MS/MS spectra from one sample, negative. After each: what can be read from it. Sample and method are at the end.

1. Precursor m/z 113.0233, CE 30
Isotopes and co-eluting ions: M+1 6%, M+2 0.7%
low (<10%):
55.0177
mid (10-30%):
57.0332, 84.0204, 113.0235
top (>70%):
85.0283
Composition C5H5O3-; not identified further. Retention 446 s.
Peak assignments: 113.0235 C5H5O3- (precursor) | 85.0283 C4H5O2- (CO lost) | 57.0332 C3H5O- (C2O2 lost) | 55.0177 C3H3O- (C2H2O2 lost)

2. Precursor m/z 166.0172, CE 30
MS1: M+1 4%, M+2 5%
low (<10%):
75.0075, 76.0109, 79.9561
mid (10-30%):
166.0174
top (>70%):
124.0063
Composition C4H8NO4S-; not identified further. Class: Organic sulfonic acids and derivatives. Retention 493 s.
Peak assignments: 166.0174 C4H8NO4S- (precursor) | 124.0063 C2H6NO3S- (C2H2O lost) | 75.0075 C2H3O3- (C2H5NOS lost)

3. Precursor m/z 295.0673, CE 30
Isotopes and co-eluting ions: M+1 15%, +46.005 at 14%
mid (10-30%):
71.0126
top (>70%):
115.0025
C10H15O10-; most likely C10H16O10 as [M-H]-. No structure assigned. Retention 459 s.
Peak assignments: 115.0025 C4H3O4- | 71.0126 C3H3O2-
Structure candidates for C10H16O10 [M-H]-, most likely first: O=C(O)C=CC(=O)OC(O)C(O)C(O)C(O)C(O)CO 0.14 | Malic acid-1-O-glucopyranoside, O=C(O)CC(OC1OC(CO)C(O)C(O)C1O)C(=O)O 0.07 | O=CC(OC(=O)C(O)CC(=O)O)C(O)C(O)C(O)CO 0.03 | not listed 0.76

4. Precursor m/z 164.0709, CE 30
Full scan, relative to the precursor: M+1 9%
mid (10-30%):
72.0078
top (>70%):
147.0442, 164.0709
Composition C9H10NO2-; not identified further. Class: Carboxylic acids and derivatives. Retention 405 s.
Peak assignments: 164.0709 C9H10NO2- (precursor) | 147.0442 C9H7O2- (NH3 lost) | 72.0078 C2H2NO2- (C7H8 lost)

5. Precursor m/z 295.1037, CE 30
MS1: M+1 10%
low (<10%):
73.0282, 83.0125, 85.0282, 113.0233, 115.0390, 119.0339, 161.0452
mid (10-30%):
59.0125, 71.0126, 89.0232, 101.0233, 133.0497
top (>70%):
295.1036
C11H19O9-; most likely C11H20O9 as [M-H]-. No structure assigned. Retention 488 s.
Peak assignments: 295.1036 C11H19O9- (precursor) | 161.0452 C6H9O5- | 133.0497 C5H9O4- | 119.0339 C4H7O4- | 115.0390 C5H7O3- | 113.0233 C5H5O3- | 101.0233 C4H5O3- | 89.0232 C3H5O3- | 85.0282 C4H5O2- | 83.0125 C4H3O2- | 73.0282 C3H5O2- | 71.0126 C3H3O2- | 59.0125 C2H3O2-

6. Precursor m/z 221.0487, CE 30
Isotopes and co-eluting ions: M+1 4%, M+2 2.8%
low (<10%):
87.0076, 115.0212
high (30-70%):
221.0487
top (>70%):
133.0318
Ion formula probably C8H13O5S-. Retention 458 s.
Peak assignments: 221.0487 C8H13O5S- (precursor) | 133.0318 C5H9O2S- (C3H4O3 lost) | 115.0212 C5H7OS- | 87.0076 C3H3O3-

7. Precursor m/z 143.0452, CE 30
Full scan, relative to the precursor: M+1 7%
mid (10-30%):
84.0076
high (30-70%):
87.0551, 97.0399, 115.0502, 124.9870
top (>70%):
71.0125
Level 4: C5H7N2O3-. Retention 405 s.
Peak assignments: 115.0502 C4H7N2O2- (CO lost) | 97.0399 C4H5N2O- (CH2O2 lost) | 87.0551 C3H7N2O- (C2O2 lost) | 84.0076 C3H2NO2- (C2H5NO lost) | 71.0125 C3H3O2- (C2H4N2O lost)

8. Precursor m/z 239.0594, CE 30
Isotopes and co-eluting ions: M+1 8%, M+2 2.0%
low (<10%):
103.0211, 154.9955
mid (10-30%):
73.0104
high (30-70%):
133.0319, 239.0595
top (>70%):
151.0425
Ion formula probably C8H15O6S-. Retention 463 s.
Peak assignments: 239.0595 C8H15O6S- (precursor) | 151.0425 C5H11O3S- (C3H4O3 lost) | 133.0319 C5H9O2S- | 103.0211 C4H7OS- | 73.0104 C3H5S-

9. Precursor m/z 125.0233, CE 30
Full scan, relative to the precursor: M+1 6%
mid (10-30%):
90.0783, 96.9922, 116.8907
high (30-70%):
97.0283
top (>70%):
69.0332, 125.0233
C6H5O3-; most likely C6H6O3 as [M-H]-. No structure assigned. Retention 446 s.
Peak assignments: 125.0233 C6H5O3- (precursor) | 97.0283 C5H5O2- (CO lost) | 96.9922 C4HO3- (C2H4 lost) | 69.0332 C4H5O- (C2O2 lost)
Structure candidates for C6H6O3 [M-H]-, most likely first: Hydroxyquinol, Oc1ccc(O)c(O)c1 0.34 | 6-hydroxy-2-oxohexa-3,5-dienal, O=CC(=O)C=CC=CO 0.05 | 4,5-dioxohex-2-enal, CC(=O)C(=O)C=CC=O 0.05 | not listed 0.56

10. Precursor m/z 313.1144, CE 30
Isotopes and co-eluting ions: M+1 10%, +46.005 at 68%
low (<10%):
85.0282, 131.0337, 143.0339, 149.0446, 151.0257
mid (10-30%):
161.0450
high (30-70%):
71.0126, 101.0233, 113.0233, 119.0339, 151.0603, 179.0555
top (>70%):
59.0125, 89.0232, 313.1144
Composition C11H21O10-; not identified further. Retention 502 s.
Peak assignments: 313.1144 C11H21O10- (precursor) | 179.0555 C6H11O6- | 161.0450 C6H9O5- | 151.0603 C5H11O5- | 149.0446 C5H9O5- | 143.0339 C6H7O4- | 131.0337 C5H7O4- | 119.0339 C4H7O4- | 113.0233 C5H5O3- | 101.0233 C4H5O3- | 89.0232 C3H5O3- | 85.0282 C4H5O2- | 71.0126 C3H3O2- | 59.0125 C2H3O2-

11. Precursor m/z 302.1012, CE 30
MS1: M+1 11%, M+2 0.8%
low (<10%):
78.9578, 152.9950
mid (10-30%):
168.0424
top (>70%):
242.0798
Composition C9H21NO8P-; not identified further. Class: Organic phosphoric acids and derivatives. Retention 507 s.
Peak assignments: 242.0798 C7H17NO6P- (C2H4O2 lost) | 168.0424 C4H11NO4P- | 152.9950 C3H6O5P- | 78.9578 O3P-
Structure candidates, most likely first: Glycero-3-phosphocholine, C[N+](C)(C)CCOP(=O)([O-])OCC(O)CO as [M+HCOO]- 0.28 | CN(C)CCOP(=O)(O)OCC(O)CO as [M+CH3COO]- 0.09 | beta-glycerylphosphocholine, C[N+](C)(C)CCOP(=O)([O-])OC(CO)CO as [M+HCOO]- 0.05 | not listed 0.58

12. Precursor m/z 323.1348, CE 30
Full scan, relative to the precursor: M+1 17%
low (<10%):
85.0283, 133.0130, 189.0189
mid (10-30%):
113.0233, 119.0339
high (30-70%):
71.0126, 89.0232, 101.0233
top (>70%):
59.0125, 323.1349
C13H23O9-; most likely C13H24O9 as [M-H]-. No structure assigned. Retention 459 s.
Peak assignments: 323.1349 C13H23O9- (precursor) | 133.0130 C4H5O5- | 119.0339 C4H7O4- | 113.0233 C5H5O3- | 101.0233 C4H5O3- | 89.0232 C3H5O3- | 85.0283 C4H5O2- | 71.0126 C3H3O2- | 59.0125 C2H3O2-

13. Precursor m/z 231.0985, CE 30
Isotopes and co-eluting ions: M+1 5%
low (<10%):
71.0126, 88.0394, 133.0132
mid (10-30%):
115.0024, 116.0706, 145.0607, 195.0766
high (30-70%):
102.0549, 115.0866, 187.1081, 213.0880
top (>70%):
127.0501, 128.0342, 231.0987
C9H15N2O5-; most likely C9H16N2O5 as [M-H]-. No structure assigned. Class: Carboxylic acids and derivatives. Retention 491 s.
Peak assignments: 231.0987 C9H15N2O5- (precursor) | 213.0880 C9H13N2O4- (H2O lost) | 195.0766 C9H11N2O3- (2 H2O lost) | 187.1081 C8H15N2O3- (CO2 lost) | 145.0607 C5H9N2O3- (C4H6O2 lost) | 133.0132 C4H5O5- (C5H10N2 lost) | 128.0342 C5H6NO3- | 127.0501 C5H7N2O2- | 116.0706 C5H10NO2- | 115.0866 C5H11N2O- | 115.0024 C4H3O4- | 102.0549 C4H8NO2- | 88.0394 C3H6NO2- | 71.0126 C3H3O2-
Structure candidates for C9H16N2O5 [M-H]-, most likely first: gamma-Glutamyl-GABA, NC(CCC(=O)NCCCC(=O)O)C(=O)O 0.15 | gamma-Glutamyl-2-aminobutyric acid, CCC(NC(=O)CCC(N)C(=O)O)C(=O)O 0.11 | 2-amino-5-(2-carboxypropan-2-ylamino)-5-oxopentanoic acid, CC(C)(NC(=O)CCC(N)C(=O)O)C(=O)O 0.04 | not listed 0.70

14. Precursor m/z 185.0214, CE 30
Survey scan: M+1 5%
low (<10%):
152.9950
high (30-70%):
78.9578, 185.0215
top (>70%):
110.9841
Composition C4H10O6P-; not identified further. Class: Organic phosphoric acids and derivatives. Retention 460 s.
Peak assignments: 185.0215 C4H10O6P- (precursor) | 152.9950 C3H6O5P- (CH4O lost) | 110.9841 CH4O4P- (C3H6O2 lost) | 78.9578 O3P-

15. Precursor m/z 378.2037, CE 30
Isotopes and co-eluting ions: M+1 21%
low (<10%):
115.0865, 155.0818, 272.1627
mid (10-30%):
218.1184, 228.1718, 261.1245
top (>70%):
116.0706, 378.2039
Composition C19H28N3O5-; not identified further. Retention 407 s.
Peak assignments: 378.2039 C19H28N3O5- (precursor) | 272.1627 C17H22NO2- | 218.1184 C13H16NO2- | 155.0818 C7H11N2O2- | 116.0706 C5H10NO2- | 115.0865 C5H11N2O-

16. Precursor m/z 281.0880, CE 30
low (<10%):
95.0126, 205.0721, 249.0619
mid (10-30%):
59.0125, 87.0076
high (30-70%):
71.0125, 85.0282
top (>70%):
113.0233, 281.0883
C10H17O9-; most likely C10H18O9 as [M-H]-. No structure assigned. Retention 500 s.
Peak assignments: 281.0883 C10H17O9- (precursor) | 249.0619 C9H13O8- (CH4O lost) | 113.0233 C5H5O3- | 95.0126 C5H3O2- | 87.0076 C3H3O3- | 85.0282 C4H5O2- | 71.0125 C3H3O2- | 59.0125 C2H3O2-

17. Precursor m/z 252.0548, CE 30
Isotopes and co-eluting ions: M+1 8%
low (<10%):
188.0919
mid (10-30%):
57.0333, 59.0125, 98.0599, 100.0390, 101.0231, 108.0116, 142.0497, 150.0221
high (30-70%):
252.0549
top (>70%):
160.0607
C8H14NO6S-; most likely C8H15NO6S as [M-H]-. No structure assigned. Retention 478 s.
Peak assignments: 252.0549 C8H14NO6S- (precursor) | 188.0919 C8H14NO4- (O2S lost) | 160.0607 C6H10NO4- (C2H4O2S lost) | 150.0221 C4H8NO3S- | 142.0497 C6H8NO3- | 108.0116 C2H6NO2S- | 101.0231 C4H5O3- | 100.0390 C4H6NO2- | 98.0599 C5H8NO- | 59.0125 C2H3O2- | 57.0333 C3H5O-
Structure candidates for C8H15NO6S [M-H]-, most likely first: CC(O)(CC(=O)O)CC(=O)NCCS(=O)O (in silico) 0.22 | not listed 0.78

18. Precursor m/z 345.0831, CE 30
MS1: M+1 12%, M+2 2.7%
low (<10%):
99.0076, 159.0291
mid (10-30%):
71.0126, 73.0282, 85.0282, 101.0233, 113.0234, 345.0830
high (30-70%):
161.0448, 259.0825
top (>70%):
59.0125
Composition C14H17O10-; not identified further. Retention 501 s.
Peak assignments: 345.0830 C14H17O10- (precursor) | 259.0825 C11H15O7- (C3H2O3 lost) | 161.0448 C6H9O5- | 159.0291 C6H7O5- | 113.0234 C5H5O3- | 101.0233 C4H5O3- | 99.0076 C4H3O3- | 85.0282 C4H5O2- | 73.0282 C3H5O2- | 71.0126 C3H3O2- | 59.0125 C2H3O2-

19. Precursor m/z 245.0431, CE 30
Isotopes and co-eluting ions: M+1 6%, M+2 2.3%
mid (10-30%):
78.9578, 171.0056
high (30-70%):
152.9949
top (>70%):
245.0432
Composition C6H14O8P-; not identified further. Retention 507 s.
Peak assignments: 245.0432 C6H14O8P- (precursor) | 171.0056 C3H8O6P- (C3H6O2 lost) | 152.9949 C3H6O5P- (C3H8O3 lost) | 78.9578 O3P-

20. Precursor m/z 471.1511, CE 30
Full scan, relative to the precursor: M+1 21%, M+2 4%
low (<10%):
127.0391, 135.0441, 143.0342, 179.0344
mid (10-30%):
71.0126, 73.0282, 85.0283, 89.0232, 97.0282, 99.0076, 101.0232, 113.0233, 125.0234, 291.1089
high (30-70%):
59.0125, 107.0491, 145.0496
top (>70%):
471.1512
C21H27O12-; most likely C21H28O12 as [M-H]-. No structure assigned. Retention 443 s.
Peak assignments: 471.1512 C21H27O12- (precursor) | 291.1089 C12H19O8- | 179.0344 C9H7O4- | 145.0496 C6H9O4- | 143.0342 C6H7O4- | 135.0441 C8H7O2- | 127.0391 C6H7O3- | 125.0234 C6H5O3- | 113.0233 C5H5O3- | 107.0491 C7H7O- | 101.0232 C4H5O3- | 99.0076 C4H3O3- | 97.0282 C5H5O2- | 89.0232 C3H5O3- | 85.0283 C4H5O2- | 73.0282 C3H5O2- | 71.0126 C3H3O2- | 59.0125 C2H3O2-

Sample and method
Species: Arabidopsis thaliana
Mass spectrometer: Thermo Q Exactive HF hybrid Orbitrap
Material: plant tissue
Method: HILIC amide, negative mode
Project: Arabidopsis Nit1 knockout metabolomics
